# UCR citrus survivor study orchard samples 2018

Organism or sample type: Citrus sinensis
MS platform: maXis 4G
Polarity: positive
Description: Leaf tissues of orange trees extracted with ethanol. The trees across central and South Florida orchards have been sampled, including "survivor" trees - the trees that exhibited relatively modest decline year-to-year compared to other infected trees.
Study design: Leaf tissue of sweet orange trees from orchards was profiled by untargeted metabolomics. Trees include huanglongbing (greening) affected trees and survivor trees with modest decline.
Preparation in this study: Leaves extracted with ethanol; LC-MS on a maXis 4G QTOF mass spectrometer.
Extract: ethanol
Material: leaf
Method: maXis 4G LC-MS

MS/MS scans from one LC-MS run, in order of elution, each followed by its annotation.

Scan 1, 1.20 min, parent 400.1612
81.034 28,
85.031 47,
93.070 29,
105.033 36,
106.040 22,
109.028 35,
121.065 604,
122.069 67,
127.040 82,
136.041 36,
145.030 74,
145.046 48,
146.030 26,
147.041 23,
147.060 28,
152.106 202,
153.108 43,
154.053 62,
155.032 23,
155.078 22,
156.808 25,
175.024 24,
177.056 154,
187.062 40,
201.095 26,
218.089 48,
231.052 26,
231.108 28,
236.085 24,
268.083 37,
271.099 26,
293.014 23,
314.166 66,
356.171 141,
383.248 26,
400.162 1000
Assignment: Ion C18H26NO9+, likely [M+H]+ of C18H25NO9; structure open.
Possible structures for C18H25NO9 [M+H]+ (probability): CNCCc1ccc(OC2OC(COC(=O)CC(=O)O)C(O)C(O)C2O)cc1 (in silico) (22%); other (78%)
Annotated peaks: 81.034 C5H5O+; 93.070 C7H9+; 105.033 C7H5O+; 109.028 C6H5O2+; 121.065 C8H9O+; 127.040 C6H7O3+; 152.106 C9H14NO+; 177.056 C10H9O3+; 356.171 C17H26NO7+; 400.162 C18H26NO9+ (precursor)

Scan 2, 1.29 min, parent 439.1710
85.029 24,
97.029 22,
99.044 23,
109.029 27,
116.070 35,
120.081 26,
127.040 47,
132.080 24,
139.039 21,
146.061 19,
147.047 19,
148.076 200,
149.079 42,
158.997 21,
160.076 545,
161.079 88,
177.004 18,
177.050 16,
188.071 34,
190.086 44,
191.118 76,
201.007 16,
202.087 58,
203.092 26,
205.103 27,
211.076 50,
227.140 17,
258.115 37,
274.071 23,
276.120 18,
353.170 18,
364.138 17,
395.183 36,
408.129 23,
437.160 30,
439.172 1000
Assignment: Ion C20H27N2O9+, likely [M+H]+ of C20H26N2O9; structure open.
Possible structures for C20H26N2O9 [M+H]+ (probability): CNCCc1c[nH]c2ccc(OC3OC(COC(=O)CC(=O)O)C(O)C(O)C3O)cc12 (in silico) (18%); other (82%)
Annotated peaks: 85.029 C4H5O2+; 97.029 C5H5O2+; 99.044 C5H7O2+; 109.029 C6H5O2+; 116.070 C5H10NO2+; 120.081 C8H10N+; 132.080 C9H10N+; 148.076 C9H10NO+; 160.076 C10H10NO+; 188.071 C11H10NO2+; 190.086 C11H12NO2+; 191.118 C11H15N2O+; 202.087 C12H12NO2+; 211.076 C14H11O2+; 274.071 C14H12NO5+; 395.183 C19H27N2O7+; 408.129 C19H22NO9+; 439.172 C20H27N2O9+ (precursor)

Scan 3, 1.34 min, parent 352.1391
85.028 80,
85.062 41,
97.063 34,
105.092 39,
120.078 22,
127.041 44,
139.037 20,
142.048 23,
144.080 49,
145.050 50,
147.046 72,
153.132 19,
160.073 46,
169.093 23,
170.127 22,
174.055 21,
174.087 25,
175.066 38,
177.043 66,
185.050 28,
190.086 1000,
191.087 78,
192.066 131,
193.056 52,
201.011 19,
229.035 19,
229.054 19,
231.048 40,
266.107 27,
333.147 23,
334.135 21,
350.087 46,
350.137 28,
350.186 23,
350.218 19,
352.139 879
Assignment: Ion C17H22NO7+, likely [M+H]+ of C17H21NO7; structure open.
Possible structures for C17H21NO7 [M+H]+ (probability): Cn1c(=O)cc(COC2OC(CO)C(O)C(O)C2O)c2ccccc21 (in silico) (15%); Cn1c(COC2OC(CO)C(O)C(O)C2O)cc(=O)c2ccccc21 (in silico) (5%); other (80%)
Annotated peaks: 85.028 C4H5O2+; 144.080 C10H10N+; 145.050 C6H9O4+; 190.086 C11H12NO2+; 192.066 C10H10NO3+; 352.139 C17H22NO7+ (precursor)

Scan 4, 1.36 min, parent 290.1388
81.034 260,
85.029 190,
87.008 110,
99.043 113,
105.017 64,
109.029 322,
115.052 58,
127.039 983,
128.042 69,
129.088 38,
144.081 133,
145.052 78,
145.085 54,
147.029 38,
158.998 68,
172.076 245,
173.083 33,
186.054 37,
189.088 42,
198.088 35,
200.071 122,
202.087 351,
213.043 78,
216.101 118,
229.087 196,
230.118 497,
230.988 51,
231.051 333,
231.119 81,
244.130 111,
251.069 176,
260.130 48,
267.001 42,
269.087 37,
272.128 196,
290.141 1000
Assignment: Ion C16H20NO4+, likely [M+H]+ of C16H19NO4; structure open. Likely class: Quinolines and derivatives.
Annotated peaks: 81.034 C5H5O+; 85.029 C4H5O2+; 87.008 C3H3O3+; 109.029 C6H5O2+; 127.039 C6H7O3+; 144.081 C10H10N+; 172.076 C11H10NO+; 200.071 C12H10NO2+; 202.087 C12H12NO2+; 229.087 C14H13O3+; 230.118 C14H16NO2+; 272.128 C16H18NO3+; 290.141 C16H20NO4+ (precursor)

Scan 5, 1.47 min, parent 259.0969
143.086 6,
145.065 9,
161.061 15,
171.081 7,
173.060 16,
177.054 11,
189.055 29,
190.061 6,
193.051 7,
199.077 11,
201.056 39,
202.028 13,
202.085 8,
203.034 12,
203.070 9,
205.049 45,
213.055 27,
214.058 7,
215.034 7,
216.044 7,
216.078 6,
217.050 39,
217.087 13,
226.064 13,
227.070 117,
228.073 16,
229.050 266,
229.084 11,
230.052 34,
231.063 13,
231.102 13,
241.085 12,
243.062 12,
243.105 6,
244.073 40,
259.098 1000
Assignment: Ion C15H15O4+, likely [M+H]+ of C15H14O4; structure open. Likely class: Coumarins and derivatives.
Possible structures for C15H14O4 [M+H]+ (probability): Xanthoxyletin, COc1c2c(cc3oc(=O)ccc13)OC(C)(C)C=C2 (24%); 5-Methoxyseselin, COc1cc2c(c3oc(=O)ccc13)C=CC(C)(C)O2 (7%); other (69%)
Annotated peaks: 173.060 C11H9O2+; 177.054 C10H9O3+; 189.055 C11H9O3+; 201.056 C12H9O3+; 203.034 C11H7O4+; 205.049 C11H9O4+; 213.055 C13H9O3+; 217.050 C12H9O4+; 217.087 C13H13O3+; 227.070 C14H11O3+; 229.050 C13H9O4+; 231.102 C14H15O3+; 241.085 C15H13O3+; 244.073 C14H12O4+•; 259.098 C15H15O4+ (precursor)

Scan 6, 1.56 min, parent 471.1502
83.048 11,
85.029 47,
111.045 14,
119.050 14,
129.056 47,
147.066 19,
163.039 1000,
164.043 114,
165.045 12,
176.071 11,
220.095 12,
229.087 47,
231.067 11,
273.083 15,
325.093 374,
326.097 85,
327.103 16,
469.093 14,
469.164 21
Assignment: Ion C21H27O12+, likely [M+H]+ of C21H26O12; structure open.
Possible structures for C21H26O12 [M+H]+ (probability): CC1OC(OCC2OC(Oc3ccc4ccc(=O)oc4c3)C(O)C(O)C2O)C(O)C(O)C1O (43%); CC1OC(OC2C(Oc3ccc4ccc(=O)oc4c3)OC(CO)C(O)C2O)C(O)C(O)C1O (6%); other (51%)
Annotated peaks: 85.029 C4H5O2+; 129.056 C6H9O3+; 163.039 C9H7O3+; 229.087 C14H13O3+; 325.093 C15H17O8+

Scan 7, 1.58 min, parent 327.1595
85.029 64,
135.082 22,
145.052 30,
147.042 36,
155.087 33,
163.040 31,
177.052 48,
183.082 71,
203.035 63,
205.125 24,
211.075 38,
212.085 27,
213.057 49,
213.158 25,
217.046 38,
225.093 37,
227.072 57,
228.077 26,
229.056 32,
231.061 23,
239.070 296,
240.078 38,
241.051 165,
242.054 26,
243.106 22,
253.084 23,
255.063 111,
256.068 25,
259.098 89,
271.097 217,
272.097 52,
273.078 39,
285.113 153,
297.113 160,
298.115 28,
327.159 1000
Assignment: Ion C20H23O4+, likely [M+H]+ of C20H22O4; structure open.
Possible structures for C20H22O4 [M+H]+ (probability): Dentatin, C=CC(C)(C)c1c2c(c(OC)c3ccc(=O)oc13)C=CC(C)(C)O2 (29%); C=CC(C)(C)c1c(OC)c2c(c3ccc(=O)oc13)OC(C)(C)C=C2 (17%); other (54%)
Annotated peaks: 85.029 C4H5O2+; 163.040 C9H7O3+; 203.035 C11H7O4+; 211.075 C14H11O2+; 239.070 C15H11O3+; 240.078 C15H12O3+•; 271.097 C16H15O4+; 285.113 C17H17O4+; 297.113 C18H17O4+; 327.159 C20H23O4+ (precursor)

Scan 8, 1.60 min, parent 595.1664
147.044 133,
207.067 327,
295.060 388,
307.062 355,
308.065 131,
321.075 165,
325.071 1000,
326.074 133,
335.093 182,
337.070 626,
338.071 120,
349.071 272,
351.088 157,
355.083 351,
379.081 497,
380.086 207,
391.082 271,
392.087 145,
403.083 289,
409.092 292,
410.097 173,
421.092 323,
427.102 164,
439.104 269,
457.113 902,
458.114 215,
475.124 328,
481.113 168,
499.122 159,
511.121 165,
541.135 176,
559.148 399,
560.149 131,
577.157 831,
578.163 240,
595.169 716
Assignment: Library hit: Vicenin 2; C27H30O15; [M+H]+; O=c1cc(-c2ccc(O)cc2)oc2c(C3OC(CO)C(O)C(O)C3O)c(O)c(C3OC(CO)C(O)C(O)C3O)c(O)c12. The spectrum does not separate it from 5,7-dihydroxy-3-(4-hydroxyphenyl)-6,8-bis[3,4,5-trihydroxy-6-(hydroxymethyl)oxan-2-yl]chromen-4-one (O=c1c(-c2ccc(O)cc2)coc2c(C3OC(CO)C(O)C(O)C3O)c(O)c(C3OC(CO)C(O)C(O)C3O)c(O)c12). Class: Flavonoids.
Annotated peaks: 295.060 C17H11O5+; 321.075 C19H13O5+; 325.071 C18H13O6+; 427.102 C22H19O9+; 457.113 C23H21O10+; 475.124 C23H23O11+; 481.113 C25H21O10+; 499.122 C25H23O11+; 541.135 C27H25O12+; 577.157 C27H29O14+; 595.169 C27H31O15+ (precursor)
